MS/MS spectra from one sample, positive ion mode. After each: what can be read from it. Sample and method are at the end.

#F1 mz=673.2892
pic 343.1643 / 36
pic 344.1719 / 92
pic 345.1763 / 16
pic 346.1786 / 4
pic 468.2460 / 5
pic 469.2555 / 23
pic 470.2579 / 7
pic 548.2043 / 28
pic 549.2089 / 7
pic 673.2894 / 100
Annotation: No confident match or formula. Observed at 271 s.

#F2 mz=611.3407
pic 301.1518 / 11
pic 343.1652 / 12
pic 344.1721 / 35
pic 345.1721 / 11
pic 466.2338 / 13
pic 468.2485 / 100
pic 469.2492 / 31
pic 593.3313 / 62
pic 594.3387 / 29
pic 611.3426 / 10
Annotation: C33H47N4O7+; most likely C33H46N4O7 as [M+H]+. No structure assigned. Class: Tetrapyrroles and derivatives. Confidence 0.97. Observed at 285 s.
Possible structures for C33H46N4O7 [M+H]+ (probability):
- CCC1C(C=C2NC(Cc3[nH]c(CC4NC(=O)C(C(C)O)=C4C)c(C)c3CCC(=O)O)=C(CCC(=O)O)C2C)NC(=O)C1C, p=6%
- CC=C1C(O)NC(Cc2[nH]c(C=c3[nH]c(=C(O)C4NC(=O)C(C)C4CC)c(C)c3CCC(=O)O)c(CCC(=O)O)c2C)C1C, p=6%
- not listed, p=88%

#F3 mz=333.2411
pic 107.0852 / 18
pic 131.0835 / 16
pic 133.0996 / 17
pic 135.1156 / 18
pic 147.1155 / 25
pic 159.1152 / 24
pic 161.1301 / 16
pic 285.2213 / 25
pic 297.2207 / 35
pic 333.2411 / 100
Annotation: Fragments: 297.2207 C21H29O+, 159.1152 C12H15+, 147.1155 C11H15+. [M+H]+ of C21H32O3. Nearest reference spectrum Alfaxalone, CC(=O)C1CCC2C3CCC4CC(O)CCC4(C)C3C(=O)CC12C; the fit is partial, so an isomer is as likely. Observed at 300 s.

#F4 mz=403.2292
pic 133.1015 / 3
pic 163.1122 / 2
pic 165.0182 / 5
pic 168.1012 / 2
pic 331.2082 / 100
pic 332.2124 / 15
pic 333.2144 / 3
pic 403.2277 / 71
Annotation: C18H36NaO8+; most likely C18H36O8 as [M+Na]+. No structure assigned. Confidence 0.94. Observed at 305 s.
Possible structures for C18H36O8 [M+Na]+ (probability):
- CCC(C)COCCOCCOCCOCCOCCOCCC(=O)O, p=24%
- CC(O)COC(C)COC(C)COC(C)COC(C)COCCC(=O)O, p=23%
- CCCCCOCCOCCOCCOCCOCCOCCC(=O)O, p=4%
- not listed, p=49%

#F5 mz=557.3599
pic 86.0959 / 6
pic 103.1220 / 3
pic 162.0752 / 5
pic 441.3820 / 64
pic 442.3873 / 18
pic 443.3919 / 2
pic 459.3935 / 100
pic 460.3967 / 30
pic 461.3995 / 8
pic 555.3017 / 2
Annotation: Fragments: 459.3935 C29H51N2O2+, 441.3820 C26H53N2OS+, 162.0752 C6H12NO4+, 86.0959 C5H12N+. C29H53N2O6S+; most likely C29H52N2O6S as [M+H]+. No structure assigned. Class: Steroids and steroid derivatives. Confidence 0.94. Observed at 316 s.
Possible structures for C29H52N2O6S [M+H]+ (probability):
- CC(CCC(=O)NCCCCCN)C1CCC2C3CCC4CC(OS(=O)(=O)O)CCC4(C)C3CC(O)C12C (in silico), p=8%
- CC(CCC(=O)NCCCCCN)C1CCC2C3C(O)CC4CC(OS(=O)(=O)O)CCC4(C)C3CCC12C (in silico), p=7%
- not listed, p=85%

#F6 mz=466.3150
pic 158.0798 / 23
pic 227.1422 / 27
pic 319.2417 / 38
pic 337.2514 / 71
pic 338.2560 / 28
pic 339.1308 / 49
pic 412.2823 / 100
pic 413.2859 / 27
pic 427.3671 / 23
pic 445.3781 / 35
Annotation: Peaks explained: 412.2823 C26H38NO3+, 337.2514 C24H33O+, 319.2417 C24H31+, 227.1422 C16H19O+. Composition C26H44NO6+; not identified further. Class: Steroids and steroid derivatives. Confidence 0.97. Observed at 330 s.

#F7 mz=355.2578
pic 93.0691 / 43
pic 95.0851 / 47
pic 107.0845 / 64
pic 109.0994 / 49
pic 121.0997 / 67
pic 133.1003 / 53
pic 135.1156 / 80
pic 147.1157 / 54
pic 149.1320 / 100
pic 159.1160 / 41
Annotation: Assigned ions: 149.1320 C11H17+, 135.1156 C10H15+, 121.0997 C9H13+, 107.0845 C8H11+. Composition C24H35O2+; not identified further. Class: Steroids and steroid derivatives. Confidence 1.00. Observed at 331 s.

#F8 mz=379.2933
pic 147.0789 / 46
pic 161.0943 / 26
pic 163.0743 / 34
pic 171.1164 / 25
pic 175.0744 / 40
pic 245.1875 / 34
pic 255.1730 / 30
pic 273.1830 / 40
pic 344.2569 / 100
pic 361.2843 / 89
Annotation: Fragment formulas: 361.2843 C22H37N2O2+, 344.2569 C22H34NO2+, 175.0744 C11H11O2+, 163.0743 C10H11O2+, 161.0943 C11H13O+, 147.0789 C10H11O+. Ion formula probably C22H39N2O3+. Confidence 0.54. Observed at 334 s.

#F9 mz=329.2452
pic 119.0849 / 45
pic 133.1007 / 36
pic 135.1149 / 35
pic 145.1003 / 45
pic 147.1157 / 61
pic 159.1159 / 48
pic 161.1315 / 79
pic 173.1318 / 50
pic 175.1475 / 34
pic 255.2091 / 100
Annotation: Peaks explained: 255.2091 C19H27+, 161.1315 C12H17+. Composition C22H33O2+; not identified further. Class: Steroids and steroid derivatives. Confidence 1.00. Observed at 334 s.

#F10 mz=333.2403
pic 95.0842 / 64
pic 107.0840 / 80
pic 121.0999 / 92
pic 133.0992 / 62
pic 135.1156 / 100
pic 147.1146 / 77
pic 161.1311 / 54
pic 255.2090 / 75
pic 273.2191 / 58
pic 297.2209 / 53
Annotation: Peaks explained: 135.1156 C10H15+, 121.0999 C9H13+, 107.0840 C8H11+. Composition C21H33O3+; not identified further. Confidence 1.00. Observed at 346 s.

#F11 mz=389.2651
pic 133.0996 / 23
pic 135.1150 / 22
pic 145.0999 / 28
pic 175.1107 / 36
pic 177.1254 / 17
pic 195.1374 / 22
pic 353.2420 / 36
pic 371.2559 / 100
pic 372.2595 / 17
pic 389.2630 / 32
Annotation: Peaks explained: 371.2559 C24H35O3+, 353.2420 C24H33O2+, 175.1107 C12H15O+. Composition C24H37O4+; not identified further. Confidence 0.97. Observed at 350 s.
Possible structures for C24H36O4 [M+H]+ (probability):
- 3,6-Diketocholanic acid, CC(CCC(=O)O)C1CCC2C3CC(=O)C4CC(=O)CCC4(C)C3CCC12C, p=8%
- 3beta-Hydroxy-7-oxochol-5-en-24-oic Acid, CC(CCC(=O)O)C1CCC2C3C(=O)C=C4CC(O)CCC4(C)C3CCC12C, p=4%
- not listed, p=88%

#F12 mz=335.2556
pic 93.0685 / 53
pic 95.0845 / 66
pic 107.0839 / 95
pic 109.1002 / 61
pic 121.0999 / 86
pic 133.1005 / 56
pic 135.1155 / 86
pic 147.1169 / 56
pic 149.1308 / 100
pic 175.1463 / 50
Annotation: Peaks explained: 149.1308 C11H17+, 107.0839 C8H11+. Composition C21H35O3+; not identified further. Confidence 1.00. Observed at 351 s.

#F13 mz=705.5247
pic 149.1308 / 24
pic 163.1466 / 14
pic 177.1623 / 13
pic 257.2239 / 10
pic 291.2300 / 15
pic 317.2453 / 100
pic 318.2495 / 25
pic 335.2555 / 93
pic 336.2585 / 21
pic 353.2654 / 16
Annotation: Main product ions: 335.2555 C21H35O3+, 317.2453 C21H33O2+. Composition C42H73O8+; not identified further. Confidence 0.95. Observed at 352 s.

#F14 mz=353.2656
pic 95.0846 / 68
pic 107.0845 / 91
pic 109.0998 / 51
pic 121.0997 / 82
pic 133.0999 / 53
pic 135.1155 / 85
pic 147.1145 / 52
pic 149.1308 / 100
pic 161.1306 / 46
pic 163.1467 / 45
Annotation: Peaks explained: 149.1308 C11H17+, 135.1155 C10H15+, 121.0997 C9H13+, 107.0845 C8H11+. Composition C21H37O4+; not identified further. Confidence 1.00. Observed at 353 s.

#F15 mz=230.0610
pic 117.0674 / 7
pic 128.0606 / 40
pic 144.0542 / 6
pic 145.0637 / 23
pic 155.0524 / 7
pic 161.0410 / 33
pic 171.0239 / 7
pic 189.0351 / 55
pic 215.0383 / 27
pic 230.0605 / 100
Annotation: Peaks explained: 189.0351 C11H9OS+, 171.0239 C11H7S+, 161.0410 C10H9S+, 145.0637 C10H9O+. Composition C13H12NOS+; not identified further. Confidence 1.00. Observed at 353 s.

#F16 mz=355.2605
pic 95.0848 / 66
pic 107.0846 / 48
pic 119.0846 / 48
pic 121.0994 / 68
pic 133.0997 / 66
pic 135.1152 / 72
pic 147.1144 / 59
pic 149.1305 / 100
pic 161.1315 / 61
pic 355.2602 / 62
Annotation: Peaks explained: 149.1305 C11H17+, 135.1152 C10H15+. Composition C24H35O2+; not identified further. Class: Steroids and steroid derivatives. Confidence 1.00. Observed at 356 s.

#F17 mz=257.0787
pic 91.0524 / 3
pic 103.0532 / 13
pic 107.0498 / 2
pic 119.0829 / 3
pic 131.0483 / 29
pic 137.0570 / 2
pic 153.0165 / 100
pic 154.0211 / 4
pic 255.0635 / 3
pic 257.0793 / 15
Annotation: Peaks explained: 153.0165 C7H5O4+, 131.0483 C9H7O+, 103.0532 C8H7+. Putatively Pinocembrin (C15H12O4, [M+H]+): c1cccc(C2CC(=O)c3c(O)cc(O)cc3O2)c1 A positional isomer or stereoisomer could give the same spectrum. Observed at 357 s.

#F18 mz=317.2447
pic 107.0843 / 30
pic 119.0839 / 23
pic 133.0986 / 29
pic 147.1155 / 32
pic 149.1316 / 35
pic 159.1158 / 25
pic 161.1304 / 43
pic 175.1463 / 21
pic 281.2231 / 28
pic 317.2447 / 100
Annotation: Main product ions: 161.1304 C12H17+, 149.1316 C11H17+, 147.1155 C11H15+. C21H33O2+; most likely C21H32O2 as [M+H]+. No structure assigned. Confidence 0.92. Observed at 362 s.
Possible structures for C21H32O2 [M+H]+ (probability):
- CC(=O)C1=CCC2C3CCC4CC(O)CCC4(C)C3CCC12C, p=30%
- CC(=O)C1CC(=O)C2C3CCC4CCCCC4(C)C3CCC12C, p=4%
- not listed, p=66%

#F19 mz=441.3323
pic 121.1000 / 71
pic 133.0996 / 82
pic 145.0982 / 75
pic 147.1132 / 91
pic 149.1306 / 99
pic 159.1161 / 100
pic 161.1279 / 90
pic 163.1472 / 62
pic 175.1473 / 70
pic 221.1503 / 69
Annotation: Main product ions: 159.1161 C12H15+, 149.1306 C11H17+, 133.0996 C10H13+, 121.1000 C9H13+. Composition C29H45O3+; not identified further. Confidence 0.99. Observed at 376 s.

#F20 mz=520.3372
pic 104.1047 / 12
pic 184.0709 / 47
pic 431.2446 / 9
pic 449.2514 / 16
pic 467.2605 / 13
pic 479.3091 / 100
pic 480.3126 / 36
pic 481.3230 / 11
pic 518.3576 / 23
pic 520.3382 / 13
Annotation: Peaks explained: 481.3230 C24H50O7P+, 479.3091 C24H48O7P+, 184.0709 C5H15NO4P+, 104.1047 C5H14NO+. Composition C26H51NO7P+; not identified further. Class: Glycerophospholipids. Confidence 0.95. Observed at 414 s.

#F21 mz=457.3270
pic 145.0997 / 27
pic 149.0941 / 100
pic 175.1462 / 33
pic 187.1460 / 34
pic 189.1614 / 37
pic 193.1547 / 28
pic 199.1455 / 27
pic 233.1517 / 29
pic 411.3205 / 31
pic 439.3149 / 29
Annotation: Peaks explained: 189.1614 C14H21+, 187.1460 C14H19+, 175.1462 C13H19+, 149.0941 C10H13O+. C29H45O4+; most likely C29H44O4 as [M+H]+. No structure assigned. Confidence 0.86. Observed at 415 s.
Possible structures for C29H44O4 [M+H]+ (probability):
- 30-Norhederagenin, C=C1CCC2(C(=O)O)CCC3(C)C(=CCC4C5(C)CCC(O)C(C)(CO)C5CCC43C)C2C1, p=11%
- CC(C)=CCCC1=C2C(CC3(C)C2CC(O)C2C4(C)CCC(O)C(C)C4CCC23C)OC1=O, p=4%
- not listed, p=85%

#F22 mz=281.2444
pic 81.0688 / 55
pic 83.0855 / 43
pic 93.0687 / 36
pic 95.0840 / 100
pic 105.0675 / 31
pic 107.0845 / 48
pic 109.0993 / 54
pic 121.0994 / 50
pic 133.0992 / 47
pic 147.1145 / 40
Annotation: Fragments: 121.0994 C9H13+, 109.0993 C8H13+, 95.0840 C7H11+, 81.0688 C6H9+. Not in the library, but it fragments like FA 20:2 offset by -28.0313 = -C2H4. Formula C18H32O2, [M+H]+. Probably C2H4 fewer (chain two carbons shorter); the site is not known. The formula is firmer than the structure. Observed at 434 s.

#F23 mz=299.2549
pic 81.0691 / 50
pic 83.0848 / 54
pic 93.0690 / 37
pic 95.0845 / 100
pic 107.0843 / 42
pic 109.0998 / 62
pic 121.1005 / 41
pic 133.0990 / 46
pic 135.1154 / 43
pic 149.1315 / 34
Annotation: Fragment formulas: 109.0998 C8H13+, 95.0845 C7H11+. Level 3: related to FA 18:2, with +H2O (+18.0106 Da). Ion formula C18H35O3+. Likely change: water added: a hydrated form, or a less dehydrated ion of the same compound. The link is tentative. Observed at 434 s.

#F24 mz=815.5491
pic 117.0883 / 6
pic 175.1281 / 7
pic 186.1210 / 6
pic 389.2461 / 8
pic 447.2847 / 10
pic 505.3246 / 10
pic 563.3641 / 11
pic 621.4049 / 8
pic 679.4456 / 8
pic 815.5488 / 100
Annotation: No confident match or formula. Observed at 612 s.

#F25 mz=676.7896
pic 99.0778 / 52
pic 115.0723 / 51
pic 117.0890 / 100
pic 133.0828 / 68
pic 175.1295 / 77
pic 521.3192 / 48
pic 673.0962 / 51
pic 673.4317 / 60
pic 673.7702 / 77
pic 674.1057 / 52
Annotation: Not annotated. Observed at 614 s.

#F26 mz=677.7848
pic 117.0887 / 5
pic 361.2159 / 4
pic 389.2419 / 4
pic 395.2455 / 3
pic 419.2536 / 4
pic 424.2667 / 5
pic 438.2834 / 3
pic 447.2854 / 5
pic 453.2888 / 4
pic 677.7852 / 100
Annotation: Unknown. Observed at 672 s.

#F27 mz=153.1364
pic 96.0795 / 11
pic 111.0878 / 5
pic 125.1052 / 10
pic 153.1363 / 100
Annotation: Main product ions: 125.1052 C7H13N2+, 96.0795 C6H10N+. Composition C9H17N2+; not identified further. Class: Azepanes. Confidence 0.99. Observed at 695 s.

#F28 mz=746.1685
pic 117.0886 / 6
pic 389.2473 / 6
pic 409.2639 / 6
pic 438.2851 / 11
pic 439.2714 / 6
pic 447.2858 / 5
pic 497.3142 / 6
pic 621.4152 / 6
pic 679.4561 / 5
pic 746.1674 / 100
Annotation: No annotation. Observed at 699 s.

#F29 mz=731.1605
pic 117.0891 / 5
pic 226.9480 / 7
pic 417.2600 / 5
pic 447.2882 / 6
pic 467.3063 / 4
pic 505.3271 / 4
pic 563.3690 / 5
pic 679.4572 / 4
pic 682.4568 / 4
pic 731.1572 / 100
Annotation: Unknown. Observed at 701 s.

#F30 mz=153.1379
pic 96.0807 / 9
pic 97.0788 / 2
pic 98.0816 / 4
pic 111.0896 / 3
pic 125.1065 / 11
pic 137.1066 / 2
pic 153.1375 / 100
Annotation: Composition C9H17N2+; not identified further. Class: Azepanes. Confidence 1.00. Observed at 734 s.

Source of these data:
Species: Rattus norvegicus
Mass spectrometer: impact
Preparation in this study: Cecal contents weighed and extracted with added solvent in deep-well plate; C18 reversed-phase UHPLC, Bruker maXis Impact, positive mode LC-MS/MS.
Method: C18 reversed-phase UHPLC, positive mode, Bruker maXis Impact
Material: cecal content
